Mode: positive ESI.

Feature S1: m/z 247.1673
67.055:4 79.055:3 81.071:7[C6H9+ loss of C6H10N6] 83.086:3 93.070:7[C7H9+ loss of C5H10N6] 95.086:8[C7H11+ loss of C5H8N6] 107.086:8[C8H11+ loss of C4H8N6] 109.102:6[C8H13+ loss of C4H6N6] 121.101:15 123.117:3 124.087:100[C6H10N3+ loss of C6H9N3] 125.090:5 135.117:14 148.087:4 149.133:10 163.148:6 165.114:3 177.164:3 191.180:3 225.043:9 245.227:4 247.168:8[C12H19N6+ (precursor)]
Assignment: Ion formula C12H19N6+; adduct and structure open. Estimated probability 0.98. tR 12.2 min.

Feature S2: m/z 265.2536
55.055:9[C4H7+] 57.071:10[C4H9+] 67.055:12[C5H7+ loss of C13H26O] 69.071:23[C5H9+ loss of C13H24O] 81.071:25[C6H9+ loss of C12H24O] 83.086:22[C6H11+ loss of C12H22O] 93.070:9[C7H9+ loss of C11H24O] 95.086:30[C7H11+ loss of C11H22O] 97.065:9[C6H9O+ loss of C12H24] 97.102:21[C7H13+ loss of C11H20O] 107.086:11[C8H11+ loss of C10H22O] 109.102:20[C8H13+ loss of C10H20O] 111.081:7[C7H11O+ loss of C11H22] 111.117:9[C8H15+ loss of C10H18O] 121.101:23 123.117:11[C9H15+ loss of C9H18O] 135.117:24[C10H15+ loss of C8H18O] 149.133:17[C11H17+ loss of C7H16O] 163.148:10[C12H19+ loss of C6H14O] 247.242:41[C18H31+ loss of H2O] 248.246:8 265.253:100[C18H33O+ (precursor)]
Assignment: Ion formula C18H33O+; adduct and structure open. Likely class: Fatty Acyls. Estimated probability 1.00. tR 12.2 min.

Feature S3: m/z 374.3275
57.071:15[C4H9+] 67.055:14[C5H7+] 69.071:22[C5H9+] 71.086:14[C5H11+] 81.070:29[C6H9+] 83.086:21[C6H11+] 93.070:13[C7H9+] 95.086:42[C7H11+] 97.065:16[C6H9O+] 97.102:22[C7H13+] 107.086:19[C8H11+] 109.102:34[C8H13+] 121.101:32 123.117:19[C9H15+] 135.117:33[C10H15+] 149.133:22[C11H17+] 163.148:17[C12H19+] 177.164:15[C13H21+ loss of C8H23NO4] 247.242:59[C18H31+ loss of C3H13NO4] 265.253:68[C18H33O+ loss of C3H11NO3] 297.279:100[C19H37O2+ loss of C2H7NO2] 298.282:17
Assignment: C21H44NO4+; most likely C21H40O4 as [M+NH4]+. No structure assigned. Estimated probability 0.99. tR 12.2 min.

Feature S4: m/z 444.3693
69.071:20[C5H9+] 73.047:16 81.070:33[C6H9+] 83.086:23[C6H11+] 91.058:21 95.086:47[C7H11+] 97.102:18[C7H13+] 107.086:16[C8H11+] 109.102:37[C8H13+] 111.044:30[C6H7O2+] 121.101:20 123.117:24[C9H15+] 135.117:18[C10H15+] 227.128:22[C12H19O4+] 335.294:25[C22H39O2+ loss of C3H11NO3] 345.279:35[C23H37O2+ loss of C2H13NO3] 359.028:34 363.289:100[C23H39O3+ loss of C2H11NO2] 364.292:22 381.300:93[C23H41O4+ loss of C2H9NO] 382.304:26 395.316:17[C24H43O4+ loss of CH7NO]
Assignment: C25H50NO5+; most likely C25H46O5 as [M+NH4]+. No structure assigned. Estimated probability 0.99. tR 12.3 min.

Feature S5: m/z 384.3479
57.071:14[C4H9+] 69.071:21[C5H9+] 71.086:10[C5H11+] 81.070:18[C6H9+] 83.086:19[C6H11+] 85.102:9[C6H13+] 95.086:27[C7H11+] 97.102:23[C7H13+] 107.086:11[C8H11+] 109.102:23[C8H13+] 111.081:9[C7H11O+] 111.117:13[C8H15+] 121.101:15 123.042:10 135.117:15[C10H15+] 149.133:11[C11H17+] 303.305:15[C22H39+ loss of CH7NO3] 321.315:24[C22H41O+ loss of CH5NO2] 325.249:11 338.342:100[C22H44NO+ loss of CH2O2] 339.345:21 360.029:10
Assignment: Ion formula C23H46NO3+; adduct and structure open. Estimated probability 0.99. tR 12.3 min.

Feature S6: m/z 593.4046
57.071:40[C4H9+] 67.055:25[C5H7+] 69.071:34[C5H9+] 71.086:35[C5H11+] 81.070:50[C6H9+] 83.086:30[C6H11+] 85.102:17[C6H13+] 93.070:17[C7H9+] 95.086:66[C7H11+] 109.102:39[C8H13+] 121.101:27 123.117:18[C9H15+] 135.117:30[C10H15+] 153.127:50[C10H17O+] 169.159:29[C11H21O+] 183.138:78[C11H19O2+] 251.237:40[C17H31O+] 279.232:54[C18H31O2+] 280.236:19 281.136:26[C13H22NaO5+] 591.499:77 593.403:100[C32H58NaO8+ (precursor)]
Assignment: C32H58NaO8+; most likely C32H58O8 as [M+Na]+. No structure assigned. This ion alone may not settle the call. Estimated probability 0.93. tR 12.3 min.

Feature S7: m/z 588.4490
57.071:24[C4H9+] 67.055:15[C5H7+] 69.071:16[C5H9+] 71.086:20[C5H11+] 81.071:24[C6H9+] 83.086:16[C6H11+] 85.102:14[C6H13+] 95.086:28[C7H11+] 109.102:30[C8H13+] 111.044:19[C6H7O2+] 163.112:27[C11H15O+] 181.122:34[C11H17O2+] 191.107:37[C12H15O2+] 209.117:26[C12H17O3+] 227.128:35[C12H19O4+] 283.154:21[C15H23O5+] 313.274:100[C19H37O3+] 314.277:18 315.180:30[C16H27O6+] 327.289:30[C20H39O3+] 539.395:14[C31H55O7+ loss of CH7NO] 553.411:46[C32H57O7+ loss of H2O + NH3]
Assignment: C32H62NO8+; most likely C32H58O8 as [M+NH4]+. No structure assigned. Estimated probability 0.97. tR 12.4 min.

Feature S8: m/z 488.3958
57.071:28[C4H9+] 69.071:37[C5H9+] 81.071:52[C6H9+] 83.086:38[C6H11+] 95.086:72[C7H11+] 97.102:47[C7H13+] 107.086:36[C8H11+] 109.102:74[C8H13+] 121.102:42 123.117:39[C9H15+] 125.096:37[C8H13O+] 133.101:26[C10H13+] 135.117:33[C10H15+] 149.133:27[C11H17+] 163.148:35[C12H19+] 203.128:100[C10H19O4+] 217.195:28[C16H25+] 235.205:25[C16H27O+] 245.175:26[C13H25O4+] 259.191:70[C14H27O4+] 271.227:53[C16H31O3+] 285.243:30[C17H33O3+]
Assignment: C27H54NO6+; most likely C27H50O6 as [M+NH4]+. No structure assigned. Estimated probability 0.92. tR 12.4 min.

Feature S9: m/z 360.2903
67.055:1[C5H7+] 69.071:1 81.071:2[C6H9+] 90.070:1 95.086:3[C7H11+] 97.065:1 107.086:1 109.102:2[C8H13+] 121.101:2 123.117:1[C9H15+] 133.101:1 135.117:1 171.138:1 300.269:28[C21H34N+ loss of C2H4O2] 301.272:6 310.253:4[C22H32N+ loss of CH6O2] 311.256:1 328.263:31[C22H34NO+ loss of CH4O] 329.266:7 358.294:3 358.368:1 360.290:100[C23H38NO2+ (precursor)]
Assignment: Ion formula C23H38NO2+; adduct and structure open. Estimated probability 0.99. tR 12.4 min.

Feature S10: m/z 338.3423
55.055:9[C4H7+] 57.071:19[C4H9+] 67.055:8[C5H7+] 69.071:23[C5H9+] 71.086:12[C5H11+] 81.071:17[C6H9+] 83.086:27[C6H11+] 85.102:8[C6H13+] 95.086:23[C7H11+] 97.065:8[C6H9O+] 97.102:26[C7H13+] 100.076:9[C5H10NO+] 109.102:16[C8H13+] 111.117:12[C8H15+] 114.092:10[C6H12NO+] 121.101:12 123.117:9[C9H15+] 135.117:15[C10H15+] 149.133:11[C11H17+ loss of C11H27NO] 303.304:19[C22H39+ loss of H2O + NH3] 321.315:24[C22H41O+ loss of NH3] 338.342:100[C22H44NO+ (precursor)]
Assignment: Ion formula C22H44NO+; adduct and structure open. Likely class: Fatty Acyls. Possibly formed in the source. Estimated probability 1.00. tR 12.4 min.

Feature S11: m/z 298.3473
57.071:2[C4H9+] 71.086:3[C5H11+] 89.060:1 95.086:1 102.128:1[C6H16N+ loss of C14H28] 109.101:1 186.222:15[C12H28N+ loss of C8H16] 187.225:2 283.175:1 298.347:100[C20H44N+ (precursor)]
Assignment: Ion formula C20H44N+; adduct and structure open. Likely class: Organonitrogen compounds. Estimated probability 0.97. tR 12.4 min.

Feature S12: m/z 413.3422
69.071:10[C5H9+] 81.070:10[C6H9+] 83.086:9[C6H11+] 95.086:15[C7H11+] 97.102:9[C7H13+] 109.102:14[C8H13+] 119.086:80[C9H11+] 123.042:11 123.117:9[C9H15+] 173.096:45[C12H13O+] 175.112:30[C12H15O+] 191.107:100[C12H15O2+] 192.110:11 200.201:15 209.078:8 215.143:9[C15H19O+ loss of C13H26O] 319.260:9 344.976:10 349.271:14 395.331:59[C28H43O+ loss of H2O] 396.334:17 413.342:89[C28H45O2+ (precursor)]
Assignment: Ion formula C28H45O2+; adduct and structure open. Estimated probability 1.00. tR 12.5 min.

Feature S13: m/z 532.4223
57.071:17[C4H9+] 67.055:8[C5H7+] 71.086:15[C5H11+] 81.071:12[C6H9+] 83.086:12[C6H11+] 85.102:10[C6H13+] 95.086:16[C7H11+] 97.102:31[C7H13+] 107.086:10[C8H11+] 109.102:11[C8H13+] 125.096:45[C8H13O+] 135.081:9[C9H11O+] 153.091:10[C9H13O2+] 171.102:12[C9H15O3+] 189.112:12[C9H17O4+] 203.128:32[C10H19O4+] 227.128:22[C12H19O4+] 259.154:59[C13H23O5+] 313.274:100[C19H37O3+] 314.277:19 497.384:98[C29H53O6+ loss of H2O + NH3] 498.387:32
Assignment: C29H58NO7+; most likely C29H54O7 as [M+NH4]+. No structure assigned. Likely class: Glycerolipids. Estimated probability 0.99. tR 12.6 min.
Candidates for C29H54O7 [M+NH4]+, with the chance of each: 0.05 CCCCCCCCCCCCCCCC(=O)OCC(CO)OC(=O)CCCCCCCC(=O)OC (in silico); 0.05 CCCCCCCCCCCCCCCC(=O)OC(CO)COC(=O)CCCCCCCC(=O)OC (in silico); 0.90 none of these

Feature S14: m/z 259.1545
55.055:13[C4H7+] 57.034:8[C3H5O+] 67.055:11[C5H7+ loss of C8H16O5] 69.034:5[C4H5O+ loss of C9H18O4] 79.055:5[C6H7+ loss of C7H16O5] 81.070:6[C6H9+ loss of C7H14O5] 83.086:16[C6H11+ loss of C7H12O5] 93.071:5[C7H9+ loss of C6H14O5] 97.102:61[C7H13+ loss of C6H10O5] 107.086:22[C8H11+ loss of C5H12O5] 125.096:100[C8H13O+ loss of C5H10O4] 126.100:7 135.081:17[C9H11O+ loss of C4H12O4] 153.091:17[C9H13O2+ loss of C4H10O3] 157.122:6[C9H17O2+ loss of C4H6O3] 171.102:23[C9H15O3+ loss of C4H8O2] 185.117:9[C10H17O3+ loss of C3H6O2] 189.112:41[C9H17O4+ loss of C4H6O] 203.128:49[C10H19O4+ loss of C3H4O] 204.131:5 257.303:75 259.154:99[C13H23O5+ (precursor)]
Assignment: Ion formula C13H23O5+; adduct and structure open. Estimated probability 1.00. May be an in-source fragment of S13. tR 12.6 min.

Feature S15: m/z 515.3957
57.071:24[C4H9+] 67.055:11[C5H7+] 69.071:12[C5H9+] 71.086:23[C5H11+] 81.071:15[C6H9+] 83.086:22[C6H11+] 85.102:12[C6H13+] 95.086:27[C7H11+] 97.102:35[C7H13+] 107.086:14[C8H11+] 109.102:20[C8H13+] 123.117:12[C9H15+] 125.096:52[C8H13O+] 153.091:11[C9H13O2+] 189.112:15[C9H17O4+] 203.128:34[C10H19O4+] 227.128:18[C12H19O4+] 259.154:47[C13H23O5+] 313.273:100[C19H37O3+] 314.277:20 497.384:58[C29H53O6+ loss of H2O] 498.387:13
Assignment: C29H55O7+; most likely C29H54O7 as [M+H]+. No structure assigned. Likely class: Glycerolipids. Estimated probability 0.98. tR 12.6 min.
Candidates for C29H54O7 [M+H]+, with the chance of each: 0.06 CCCCCCCCCCCCCCCC(=O)OCC(CO)OC(=O)CCCCCCCC(=O)OC (in silico); 0.05 CCCCCCCCCCCCCCCC(=O)OC(CO)COC(=O)CCCCCCCC(=O)OC (in silico); 0.89 none of these

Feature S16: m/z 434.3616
57.071:12[C4H9+] 69.071:10[C5H9+] 71.086:11[C5H11+] 81.070:10[C6H9+] 83.086:9[C6H11+] 85.102:8[C6H13+] 95.086:16[C7H11+] 97.065:8[C6H9O+] 97.102:7[C7H13+] 107.086:6[C8H11+] 109.102:18[C8H13+] 119.086:7[C9H11+] 121.101:7 123.081:7[C8H11O+] 123.117:12[C9H15+] 135.117:6[C10H15+] 137.132:6[C10H17+] 388.355:49[C24H47NNaO+ loss of CH2O2] 389.359:10 393.298:12 403.320:5[C24H44NaO3+ loss of CH5N] 434.360:100[C25H49NNaO3+ (precursor)]
Assignment: Ion formula C25H49NNaO3+; adduct and structure open. This ion alone may not settle the call. Estimated probability 0.93. tR 12.7 min.

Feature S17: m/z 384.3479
57.071:17[C4H9+] 69.071:17[C5H9+] 71.086:11[C5H11+] 81.071:19[C6H9+] 83.086:26[C6H11+] 95.086:26[C7H11+] 97.102:24[C7H13+] 109.102:21[C8H13+] 121.101:18 123.042:33 123.117:13[C9H15+] 135.117:15[C10H15+] 137.057:13 197.078:12 237.110:15 303.305:12[C22H39+ loss of CH7NO3] 321.315:22[C22H41O+ loss of CH5NO2] 327.078:13 338.342:100[C22H44NO+ loss of CH2O2] 339.345:25 360.029:20 361.025:15
Assignment: Ion formula C23H46NO3+; adduct and structure open. Estimated probability 0.99. tR 12.7 min.

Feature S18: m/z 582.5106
57.071:5[C4H9+] 69.071:7[C5H9+] 81.071:10[C6H9+] 83.086:6[C6H11+] 89.060:6 90.055:100[C3H8NO2+] 95.086:11[C7H11+] 97.102:8[C7H13+] 107.086:4[C8H11+] 109.102:8[C8H13+] 121.101:8 123.117:6[C9H15+] 133.086:5 135.117:6[C10H15+] 233.226:5[C17H29+] 251.237:4[C17H31O+] 280.263:5[C18H34NO+] 340.285:58[C20H38NO3+] 341.288:12 358.295:25[C20H40NO4+] 359.299:5 371.228:5
Assignment: C35H68NO5+; most likely C35H67NO5 as [M+H]+. No structure assigned. Likely class: Carboxylic acids and derivatives. Estimated probability 0.96. tR 12.7 min.
Candidates for C35H67NO5 [M+H]+, with the chance of each: 0.20 COC(=O)CNC(=O)CC(CCCCCCCCCCCC(C)C)OC(=O)CCCCCCCCCCCC(C)C (in silico); 0.80 none of these

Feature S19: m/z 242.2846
69.070:1 81.070:2 83.086:2 90.977:2 93.037:1 95.086:2 97.065:2 106.951:3 107.967:5 109.102:2 116.144:2 121.101:2 123.081:2 128.143:2 158.190:3[C10H24N+ loss of C6H12] 198.222:10[C13H28N+ loss of C3H8] 200.237:65[C13H30N+ loss of C3H6] 201.241:9 202.108:2 226.180:5 240.232:2 242.284:100[C16H36N+ (precursor)]
Assignment: Ion formula C16H36N+; adduct and structure open. Estimated probability 0.97. tR 12.8 min.

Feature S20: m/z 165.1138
54.035:13[C3H4N+ loss of C5H9N3] 81.045:9[C4H5N2+ loss of C4H8N2] 82.053:8 83.025:9 83.061:10[C4H7N2+ loss of C4H6N2] 107.086:4 109.102:3 121.101:4 122.072:11[C6H8N3+ loss of C2H5N] 123.080:12[C6H9N3+•] 123.092:4 124.051:6 124.087:100[C6H10N3+ loss of C2H3N] 125.071:4 125.082:13[C5H9N4+ loss of C3H4] 125.090:5 140.082:7 147.080:3 148.087:8[C8H10N3+ loss of NH3] 163.098:17 163.111:4 165.114:31[C8H13N4+ (precursor)]
Assignment: Ion formula C8H13N4+; adduct and structure open. Estimated probability 1.00. tR 12.8 min.

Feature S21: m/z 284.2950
57.071:10[C4H9+] 69.071:3[C5H9+] 71.086:4[C5H11+] 80.948:7 81.071:3[C6H9+] 83.086:3[C6H11+] 85.102:3[C6H13+ loss of C12H25NO] 89.060:14 90.977:3 95.086:3[C7H11+ loss of C11H27NO] 99.081:30[C6H11O+ loss of C12H27N] 109.102:3[C8H13+ loss of C10H25NO] 116.144:11[C7H18N+ loss of C11H20O] 123.042:3 123.081:2 128.143:2[C8H18N+ loss of C10H20O] 133.086:7 186.222:44[C12H28N+ loss of C6H10O] 187.225:5 198.222:5[C13H28N+ loss of C5H10O] 282.279:5 284.295:100[C18H38NO+ (precursor)]
Assignment: C18H38NO+; most likely C18H37NO as [M+H]+. No structure assigned. Estimated probability 0.91. tR 12.9 min.

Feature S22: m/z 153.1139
68.050:6[C4H6N+ loss of C3H7N3] 70.066:13[C4H8N+ loss of C3H5N3] 72.045:20 85.077:8[C4H9N2+ loss of C3H4N2] 93.070:11 95.061:11[C5H7N2+ loss of C2H6N2] 95.086:10 107.086:8 109.065:7 109.076:13[C6H9N2+ loss of CH4N2] 109.102:10 110.072:32[C5H8N3+ loss of C2H5N] 111.080:33 111.092:24[C6H11N2+ loss of CH2N2] 112.051:7 112.087:61[C5H10N3+ loss of C2H3N] 124.076:16 124.087:8[C6H10N3+ loss of CH3N] 136.087:24[C7H10N3+ loss of NH3] 151.098:29 151.112:8 153.113:100[C7H13N4+ (precursor)]
Assignment: Ion formula C7H13N4+; adduct and structure open. Estimated probability 0.99. tR 12.9 min.

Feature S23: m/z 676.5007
60.045:7[C2H6NO+] 67.055:2 81.070:5[C6H9+] 83.086:4 95.086:5[C7H11+] 97.102:5[C7H13+] 109.101:4[C8H13+] 176.224:2 216.196:17[C12H26NO2+] 254.284:4[C17H36N+] 266.284:25[C18H36N+] 267.287:4 284.295:25[C18H38NO+] 285.298:4 387.434:2 464.446:7[C30H58NO2+] 465.448:2 482.457:100[C30H60NO3+ loss of C6H10O7] 483.460:30 484.462:3 500.468:31[C30H62NO4+ loss of C6H8O6] 501.471:9
Assignment: C36H70NO10+; most likely C36H69NO10 as [M+H]+. No structure assigned. Estimated probability 0.93. tR 12.9 min.
Candidates for C36H69NO10 [M+H]+, with the chance of each: 0.19 CCCCCCCCCCCCCCCC(O)C(COC1OC(C(=O)O)C(O)C(O)C1O)NC(=O)C(O)CCCCCCCCCC (in silico); 0.81 none of these

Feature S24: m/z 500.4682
55.055:2 57.071:2 60.045:14[C2H6NO+] 67.055:6[C5H7+] 69.071:5[C5H9+] 70.066:3 81.071:8[C6H9+] 83.086:5[C6H11+] 95.086:10[C7H11+] 97.102:5[C7H13+] 109.102:6[C8H13+] 216.196:16[C12H26NO2+] 254.284:7[C17H36N+] 266.284:36[C18H36N+] 267.287:4 284.295:36[C18H38NO+] 285.298:6 464.447:11[C30H58NO2+ loss of 2 H2O] 465.450:3 482.457:100[C30H60NO3+ loss of H2O] 483.460:30 500.468:8[C30H62NO4+ (precursor)]
Assignment: Ion formula C30H62NO4+; adduct and structure open. Estimated probability 1.00. Co-elutes with S23, which gives this ion as a fragment: possibly formed in the source. tR 12.9 min.

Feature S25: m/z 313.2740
55.055:3[C4H7+] 57.034:7[C3H5O+] 57.071:26[C4H9+] 67.055:3[C5H7+] 69.071:6[C5H9+] 71.086:20[C5H11+] 81.070:9[C6H9+] 83.086:10[C6H11+] 85.102:13[C6H13+] 89.060:2 95.086:15[C7H11+] 97.102:5[C7H13+] 103.076:2[C5H11O2+] 109.102:9[C8H13+] 123.117:4[C9H15+ loss of C10H22O3] 239.237:4[C16H31O+ loss of C3H6O2] 257.247:6[C16H33O2+ loss of C3H4O] 268.300:13 269.303:2 270.315:2 271.263:5[C17H35O2+ loss of C2H2O] 313.274:100[C19H37O3+ (precursor)]
Assignment: Ion formula C19H37O3+; adduct and structure open. Likely class: Glycerolipids. Estimated probability 1.00. tR 13.0 min.

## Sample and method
Listed for the study as a whole: Synechococcus, environmental samples
MS platform: Q Exactive HF-X
Study design: Interlaboratory comparison of LC-MS analysis of marine dissolved organic matter and algal extracts. Runs are replicate injections of DOM samples and blanks from one lab in positive mode.
Preparation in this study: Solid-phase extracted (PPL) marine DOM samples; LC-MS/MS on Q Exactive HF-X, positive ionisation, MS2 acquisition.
Method: positive mode, MS2, Q Exactive HF-X
Dataset: DOM Interlab-LCMS 2021 - lab 18
Tags: DOM, Interlab LCMS
